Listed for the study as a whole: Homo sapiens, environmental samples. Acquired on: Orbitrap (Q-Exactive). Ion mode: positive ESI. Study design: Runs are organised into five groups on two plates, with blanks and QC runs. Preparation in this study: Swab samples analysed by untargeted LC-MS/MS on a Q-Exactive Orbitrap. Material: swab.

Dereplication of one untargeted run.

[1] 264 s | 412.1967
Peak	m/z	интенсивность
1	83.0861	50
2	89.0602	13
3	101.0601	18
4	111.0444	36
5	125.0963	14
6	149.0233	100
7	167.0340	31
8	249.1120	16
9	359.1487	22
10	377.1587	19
C20H30NO8+; most likely C20H26O8 as [M+NH4]+. No structure assigned. Confidence 0.93.
Annotated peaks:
m/z 377.1587 C20H25O7+ (H2O + NH3 lost)
m/z 359.1487 C20H23O6+ (2 H2O + NH3 lost)
m/z 249.1120 C14H17O4+
m/z 167.0340 C8H7O4+
m/z 149.0233 C8H5O3+
m/z 125.0963 C8H13O+
m/z 111.0444 C6H7O2+
m/z 101.0601 C5H9O2+
m/z 89.0602 C4H9O2+
m/z 83.0861 C6H11+

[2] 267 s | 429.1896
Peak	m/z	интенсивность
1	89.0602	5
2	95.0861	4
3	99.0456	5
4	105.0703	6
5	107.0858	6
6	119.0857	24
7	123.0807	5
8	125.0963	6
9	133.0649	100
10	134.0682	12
The ion is C24H29O7+. Confidence 0.93.
Annotated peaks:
m/z 133.0649 C9H9O+
m/z 125.0963 C8H13O+
m/z 123.0807 C8H11O+
m/z 119.0857 C9H11+
m/z 107.0858 C8H11+
m/z 105.0703 C8H9+
m/z 95.0861 C7H11+

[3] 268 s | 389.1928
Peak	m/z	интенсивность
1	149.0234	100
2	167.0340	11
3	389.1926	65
The ion is C20H30NaO6+. This ion alone may not settle the call. Confidence 0.95.
Annotated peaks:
m/z 389.1926 precursor
m/z 167.0340 C8H7O4+
m/z 149.0234 C8H5O3+
